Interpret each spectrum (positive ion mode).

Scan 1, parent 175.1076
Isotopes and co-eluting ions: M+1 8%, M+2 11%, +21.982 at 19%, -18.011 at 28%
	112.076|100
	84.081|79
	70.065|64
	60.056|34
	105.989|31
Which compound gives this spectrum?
Likely formula C7H14N2O3 ([M+H]+, ion C7H15N2O3+). Estimated probability 0.91. Elutes at 19.1 min. Collision energy 50.
Peak formulas, by exact mass: 70.065 C4H8N+ (loss of C3H7NO3); 84.081 C5H10N+ (loss of C2H5NO3); 112.076 C6H10NO+ (loss of CH5NO2)
Candidates for C7H14N2O3 [M+H]+, with the chance of each: N-epsilon-Formyl-L-lysine, NC(CCCCNC=O)C(=O)O (8%); CC(CCNC=O)C(N)C(=O)O (in silico) (4%); 2,5-diamino-6-oxoheptanoic acid, CC(=O)C(N)CCC(N)C(=O)O (4%); something else (84%)

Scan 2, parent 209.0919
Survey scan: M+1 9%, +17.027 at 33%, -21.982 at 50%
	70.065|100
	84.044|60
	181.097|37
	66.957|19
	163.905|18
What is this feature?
Ion formula C10H13N2O3+; adduct and structure open. Estimated probability 0.98. Elutes at 19.1 min. Collision energy 50.
Peak formulas, by exact mass: 70.065 C4H8N+ (loss of C6H5NO3); 84.044 C4H6NO+ (loss of C6H7NO2); 181.097 C9H13N2O2+ (loss of CO)
Candidates for C10H14N2O4 [M+H-H2O]+, with the chance of each: PyroGlu-Pro, O=C1CCC(C(=O)N2CCCC2C(=O)O)N1 (15%); something else (85%)

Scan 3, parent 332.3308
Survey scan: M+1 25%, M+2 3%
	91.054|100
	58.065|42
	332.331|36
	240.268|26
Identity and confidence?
Benzyl-dimethyl-tetradecylammonium, CCCCCCCCCCCCCC[N+](C)(C)Cc1ccccc1 or a close isomer (C23H42N, [M]+). Estimated probability 0.97. Elutes at 19.1 min. Collision energy 50.
Peak formulas, by exact mass: 58.065 C3H8N+; 91.054 C7H7+; 240.268 C16H34N+ (loss of C7H8); 332.331 precursor
Candidates for C23H42N [M]+, with the chance of each: Benzyl-dimethyl-tetradecylammonium, CCCCCCCCCCCCCC[N+](C)(C)Cc1ccccc1 (97%); something else (3%)

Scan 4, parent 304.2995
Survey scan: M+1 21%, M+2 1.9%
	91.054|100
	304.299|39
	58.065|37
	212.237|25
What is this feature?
Ion formula C21H38N+; adduct and structure open. Estimated probability 1.00. Elutes at 19.1 min. Collision energy 50.
Peak formulas, by exact mass: 58.065 C3H8N+; 91.054 C7H7+; 212.237 C14H30N+ (loss of C7H8); 304.299 precursor

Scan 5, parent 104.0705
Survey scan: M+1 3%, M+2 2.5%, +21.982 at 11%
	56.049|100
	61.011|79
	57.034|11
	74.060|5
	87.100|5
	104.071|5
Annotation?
Ion formula C4H10NO2+; adduct and structure open. Estimated probability 1.00. Elutes at 19.1 min. Collision energy 50.
Peak formulas, by exact mass: 56.049 C3H6N+ (loss of CH4O2); 57.034 C3H5O+ (loss of CH5NO); 74.060 C3H8NO+ (loss of CH2O); 104.071 precursor

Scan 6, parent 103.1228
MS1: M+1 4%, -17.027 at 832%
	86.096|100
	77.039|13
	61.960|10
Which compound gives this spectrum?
Likely formula C5H14N2 ([M+H]+, ion C5H15N2+). Estimated probability 0.92. Elutes at 19.1 min. Collision energy 50.
Peak formulas, by exact mass: 86.096 C5H12N+ (loss of NH3)
Candidates for C5H14N2 [M+H]+, with the chance of each: Cadaverine, NCCCCCN (34%); Dimethylaminopropylamine, CN(C)CCCN (7%); N-Isopropylethylenediamine, CC(C)NCCN (4%); something else (55%)

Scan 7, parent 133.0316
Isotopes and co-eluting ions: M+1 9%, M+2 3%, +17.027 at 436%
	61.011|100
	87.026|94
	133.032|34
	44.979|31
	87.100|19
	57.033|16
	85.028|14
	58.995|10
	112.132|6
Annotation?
Ion formula C5H9O2S+; adduct and structure open. Estimated probability 1.00. Elutes at 19.1 min. Collision energy 50.
Peak formulas, by exact mass: 44.979 CHS+ (loss of C4H8O2); 57.033 C3H5O+ (loss of C2H4OS); 58.995 C2H3S+ (loss of C3H6O2); 61.011 C2H5S+ (loss of C3H4O2); 85.028 C4H5O2+ (loss of CH4S); 87.026 C4H7S+ (loss of CH2O2); 133.032 precursor

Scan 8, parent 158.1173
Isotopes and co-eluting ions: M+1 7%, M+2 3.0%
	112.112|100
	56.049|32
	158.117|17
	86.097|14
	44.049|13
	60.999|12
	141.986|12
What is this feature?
Likely formula C8H15NO2 ([M+H]+, ion C8H16NO2+). Estimated probability 0.83. Elutes at 19.1 min. Collision energy 50.
Peak formulas, by exact mass: 44.049 C2H6N+ (loss of C6H10O2); 56.049 C3H6N+ (loss of C5H10O2); 86.097 C5H12N+ (loss of C3H4O2); 112.112 C7H14N+ (loss of CH2O2); 158.117 precursor
Candidates for C8H15NO2 [M+H]+, with the chance of each: 2-(ethenylamino)-4-methylpentanoic acid, C=CNC(CC(C)C)C(=O)O (18%); 2-methyl-4-(2-methylpropyl)-1,3-oxazolidin-5-one, CC(C)CC1NC(C)OC1=O (9%); 2-(pentylideneamino)propanoic acid, CCCCC=NC(C)C(=O)O (6%); C=CNC(C(=O)O)C(C)CC (in silico) (5%); something else (62%)

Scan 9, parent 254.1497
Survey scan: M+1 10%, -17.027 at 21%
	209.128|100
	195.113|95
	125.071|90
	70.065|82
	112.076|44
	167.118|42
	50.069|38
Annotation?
Ion formula C12H20N3O3+; adduct and structure open. Class: Carboxylic acids and derivatives. Estimated probability 0.92. Elutes at 19.1 min. Collision energy 50.
Peak formulas, by exact mass: 70.065 C4H8N+ (loss of C8H12N2O3); 112.076 C6H10NO+ (loss of C6H10N2O2); 125.071 C6H9N2O+ (loss of C6H11NO2); 167.118 C9H15N2O+ (loss of C3H5NO2); 195.113 C10H15N2O2+ (loss of C2H5NO); 209.128 C11H17N2O2+ (loss of CH3NO)

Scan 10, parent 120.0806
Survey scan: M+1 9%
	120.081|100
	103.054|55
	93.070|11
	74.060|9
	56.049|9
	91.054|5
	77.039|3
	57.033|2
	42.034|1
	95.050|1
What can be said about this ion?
Ion formula C8H10N+; adduct and structure open. Possibly formed in the source. Estimated probability 1.00. Elutes at 19.1 min. Collision energy 50.
Peak formulas, by exact mass: 56.049 C3H6N+ (loss of C5H4); 77.039 C6H5+ (loss of C2H5N); 91.054 C7H7+ (loss of CH3N); 93.070 C7H9+ (loss of HCN); 103.054 C8H7+ (loss of NH3); 120.081 precursor

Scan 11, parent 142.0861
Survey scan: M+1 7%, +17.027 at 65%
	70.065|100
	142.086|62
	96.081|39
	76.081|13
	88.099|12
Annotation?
Ion formula C7H12NO2+; adduct and structure open. Estimated probability 1.00. Elutes at 19.1 min. Collision energy 50.
Peak formulas, by exact mass: 70.065 C4H8N+ (loss of C3H4O2); 96.081 C6H10N+ (loss of CH2O2); 142.086 precursor

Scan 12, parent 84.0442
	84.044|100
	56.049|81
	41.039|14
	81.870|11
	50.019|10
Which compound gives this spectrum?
Likely formula C4H5NO ([M+H]+, ion C4H6NO+). Estimated probability 0.90. Elutes at 19.1 min. Collision energy 50.
Peak formulas, by exact mass: 41.039 C3H5+ (loss of HNCO); 56.049 C3H6N+ (loss of CO); 84.044 precursor

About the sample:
Organism: Escherichia coli
MS platform: Thermo Orbitrap Exploris 240
Strain: clinical isolate
Dose: 4x MIC
Time: 4 h
Material: culture supernatant
Data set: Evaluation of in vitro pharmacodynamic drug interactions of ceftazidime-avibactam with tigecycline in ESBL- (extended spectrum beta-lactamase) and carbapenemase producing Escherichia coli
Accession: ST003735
